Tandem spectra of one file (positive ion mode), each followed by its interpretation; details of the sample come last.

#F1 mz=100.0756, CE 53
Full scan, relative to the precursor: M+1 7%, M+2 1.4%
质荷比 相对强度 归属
58.0656 113 C3H8N+ loss of C2H2O
59.0606 222
60.0447 760 C2H6NO+ loss of C3H4
60.0811 1000
Annotation: Composition C5H10NO+; not identified further. RT 1655 s.

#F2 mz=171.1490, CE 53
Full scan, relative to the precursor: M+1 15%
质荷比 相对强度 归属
55.0545 243 C4H7+ loss of C5H12N2O
57.0700 131 C4H9+ loss of C5H10N2O
69.9021 135
71.0506 109
72.0446 1000 C3H6NO+ loss of C6H13N
74.0963 139 C4H12N+ loss of C5H7NO
83.0855 222 C6H11+ loss of C3H8N2O
88.0393 215
89.0710 524 C3H9N2O+ loss of C6H10
130.1590 753
171.1493 711 precursor
Annotation: C9H19N2O+; most likely C9H18N2O as [M+H]+. No structure assigned. RT 1667 s.
Candidates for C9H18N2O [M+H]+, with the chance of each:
3-Cyclohexyl-1,1-dimethylurea, CN(C)C(=O)NC1CCCCC1, p=44%
something else, p=56%

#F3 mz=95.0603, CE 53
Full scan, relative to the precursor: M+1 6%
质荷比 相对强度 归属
54.0343 1000 C3H4N+ loss of C2H3N
55.0421 24
Annotation: Composition C5H7N2+; not identified further. RT 1673 s.

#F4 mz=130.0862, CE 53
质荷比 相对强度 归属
53.0026 59 C3HO+ loss of C3H11NO
57.0703 493 C4H9+ loss of C2H3NO2
60.0560 35
71.0129 791 C3H3O2+ loss of C3H9N
74.0965 428 C4H12N+ loss of C2O2
85.0398 166
88.0394 1000 C3H6NO2+ loss of C3H6
89.0790 37
Annotation: C6H12NO2+; most likely C6H11NO2 as [M+H]+. No structure assigned. RT 1674 s.
Candidates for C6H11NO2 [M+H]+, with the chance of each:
CC(C)NC(=O)C=CO (in silico), p=9%
3-propoxyprop-2-enamide, CCCOC=CC(N)=O, p=3%
3-hydroxy-N-propylprop-2-enamide, CCCNC(=O)C=CO, p=3%
something else, p=85%

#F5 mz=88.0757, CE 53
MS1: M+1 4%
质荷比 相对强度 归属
56.0496 21 C3H6N+ loss of CH4O
70.0653 319 C4H8N+ loss of H2O
71.0129 235
88.0758 1000 precursor
Annotation: C4H10NO+; most likely C4H9NO as [M+H]+. No structure assigned. RT 1677 s.
Candidates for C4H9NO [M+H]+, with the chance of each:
2-(1-Aziridinyl)ethanol, OCCN1CC1, p=29%
Morpholine, C1COCCN1, p=9%
N-butan-2-ylidenehydroxylamine, CCC(C)=NO, p=8%
butanal oxime, CCCC=NO, p=8%
something else, p=46%

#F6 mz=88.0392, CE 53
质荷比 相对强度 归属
56.0499 93
68.0495 93
70.0653 969
71.0129 1000 C3H3O2+ loss of NH3
88.0394 312 precursor
Annotation: Composition C3H6NO2+; not identified further. RT 1677 s.

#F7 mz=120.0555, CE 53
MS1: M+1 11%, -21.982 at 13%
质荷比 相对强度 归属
52.0186 1000 C3H2N+ loss of C3H4N2
79.0216 172
79.0291 531 C4H3N2+ loss of C2H3N
102.0912 140
Annotation: Composition C6H6N3+; not identified further. RT 1677 s.

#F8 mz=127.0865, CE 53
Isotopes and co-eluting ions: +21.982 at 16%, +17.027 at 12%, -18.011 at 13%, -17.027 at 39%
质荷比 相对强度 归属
62.9292 448
81.8675 557
86.0597 938 C4H8NO+ loss of C2H3N
92.0001 625
109.0761 1000 C6H9N2+ loss of H2O
127.0868 848 precursor
Annotation: Composition C6H11N2O+; not identified further. RT 1687 s.

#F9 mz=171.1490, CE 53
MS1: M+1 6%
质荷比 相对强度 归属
55.0546 561 C4H7+ loss of C5H12N2O
57.0702 140 C4H9+ loss of C5H10N2O
71.0126 232
72.0444 1000 C3H6NO+ loss of C6H13N
83.0851 167 C6H11+ loss of C3H8N2O
88.0393 337
89.0709 533 C3H9N2O+ loss of C6H10
92.9429 134
130.1593 675
164.1662 134
171.1493 743 precursor
Annotation: C9H19N2O+; most likely C9H18N2O as [M+H]+. No structure assigned. RT 1690 s.
Candidates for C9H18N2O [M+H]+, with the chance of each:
3-Cyclohexyl-1,1-dimethylurea, CN(C)C(=O)NC1CCCCC1, p=43%
something else, p=57%

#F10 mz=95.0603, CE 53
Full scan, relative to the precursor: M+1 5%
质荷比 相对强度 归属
54.0343 1000 C3H4N+ loss of C2H3N
55.0421 24
Annotation: Composition C5H7N2+; not identified further. RT 1696 s.

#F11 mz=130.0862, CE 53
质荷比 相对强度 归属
53.0026 47 C3HO+ loss of C3H11NO
57.0702 350 C4H9+ loss of C2H3NO2
60.0558 22
71.0129 831 C3H3O2+ loss of C3H9N
74.0965 280 C4H12N+ loss of C2O2
85.0397 179
88.0394 1000 C3H6NO2+ loss of C3H6
125.0719 22
Annotation: C6H12NO2+; most likely C6H11NO2 as [M+H]+. No structure assigned. RT 1696 s.
Candidates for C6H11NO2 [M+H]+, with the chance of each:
CC(C)NC(=O)C=CO (in silico), p=9%
3-propoxyprop-2-enamide, CCCOC=CC(N)=O, p=3%
3-hydroxy-N-propylprop-2-enamide, CCCNC(=O)C=CO, p=3%
something else, p=85%

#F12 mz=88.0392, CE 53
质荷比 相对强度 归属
56.0499 125
58.0269 48
68.9275 50
70.0653 788
71.0129 1000 C3H3O2+ loss of NH3
88.0395 281 precursor
Annotation: Composition C3H6NO2+; not identified further. RT 1700 s.

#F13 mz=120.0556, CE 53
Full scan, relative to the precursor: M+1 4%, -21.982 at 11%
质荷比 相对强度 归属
52.0186 1000 C3H2N+ loss of C3H4N2
68.9288 105
79.0212 131
79.0293 537 C4H3N2+ loss of C2H3N
102.0911 168
Annotation: Composition C6H6N3+; not identified further. RT 1700 s.

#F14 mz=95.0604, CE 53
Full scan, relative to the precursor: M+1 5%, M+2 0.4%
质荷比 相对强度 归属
54.0343 1000 C3H4N+ loss of C2H3N
55.0420 27
Annotation: Composition C5H7N2+; not identified further. RT 1719 s.

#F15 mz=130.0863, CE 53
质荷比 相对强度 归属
57.0703 198 C4H9+ loss of C2H3NO2
70.0290 39
71.0129 796 C3H3O2+ loss of C3H9N
74.0966 173 C4H12N+ loss of C2O2
85.0398 140
88.0394 1000 C3H6NO2+ loss of C3H6
88.0760 24
91.9988 20
92.0042 32
Annotation: C6H12NO2+; most likely C6H11NO2 as [M+H]+. No structure assigned. RT 1719 s.
Candidates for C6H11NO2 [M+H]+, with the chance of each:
CC(C)NC(=O)C=CO (in silico), p=9%
3-propoxyprop-2-enamide, CCCOC=CC(N)=O, p=3%
3-hydroxy-N-propylprop-2-enamide, CCCNC(=O)C=CO, p=3%
something else, p=85%

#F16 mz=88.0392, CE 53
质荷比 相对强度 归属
54.9253 40
56.0497 49
70.0290 55 C3H4NO+ loss of H2O
70.0653 455
71.0129 1000 C3H3O2+ loss of NH3
88.0394 211 precursor
Annotation: Composition C3H6NO2+; not identified further. RT 1722 s.

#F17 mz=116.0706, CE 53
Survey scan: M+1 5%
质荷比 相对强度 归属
63.0866 45
70.0287 78 C3H4NO+ loss of C2H6O
71.0129 970 C3H3O2+ loss of C2H7N
74.0965 59
75.0999 69
88.0395 1000 C3H6NO2+ loss of C2H4
92.0015 71
116.0707 153 precursor
Annotation: C5H10NO2+; most likely C5H9NO2 as [M+H]+. No structure assigned. RT 1722 s.
Candidates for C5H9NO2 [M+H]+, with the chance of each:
3-ethoxyprop-2-enamide, CCOC=CC(N)=O, p=10%
something else, p=90%

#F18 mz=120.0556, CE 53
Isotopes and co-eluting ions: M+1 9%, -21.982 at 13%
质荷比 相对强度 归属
52.0186 1000 C3H2N+ loss of C3H4N2
79.0216 192
79.0290 408 C4H3N2+ loss of C2H3N
115.9672 176
Annotation: Composition C6H6N3+; not identified further. RT 1722 s.

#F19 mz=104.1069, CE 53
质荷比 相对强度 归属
50.9797 43
54.0805 40
58.0655 138 C3H8N+ loss of C2H6O
60.0811 346 C3H10N+ loss of C2H4O
104.1070 1000 precursor
Annotation: Composition C5H14NO+; not identified further. Class: Organonitrogen compounds. RT 1729 s.

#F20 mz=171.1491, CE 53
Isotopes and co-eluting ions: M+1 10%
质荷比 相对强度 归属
55.0545 316 C4H7+ loss of C5H12N2O
57.0702 110 C4H9+ loss of C5H10N2O
62.9867 120
71.0128 239
72.0445 1000 C3H6NO+ loss of C6H13N
83.0856 263 C6H11+ loss of C3H8N2O
88.0393 471
89.0709 463 C3H9N2O+ loss of C6H10
126.1090 141
130.1591 545
171.1492 902 precursor
Annotation: C9H19N2O+; most likely C9H18N2O as [M+H]+. No structure assigned. RT 1735 s.
Candidates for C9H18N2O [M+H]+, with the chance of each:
3-Cyclohexyl-1,1-dimethylurea, CN(C)C(=O)NC1CCCCC1, p=26%
something else, p=74%

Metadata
Mass spectrometer: Thermo Q Exactive Orbitrap
Run details: run type: blank
Study: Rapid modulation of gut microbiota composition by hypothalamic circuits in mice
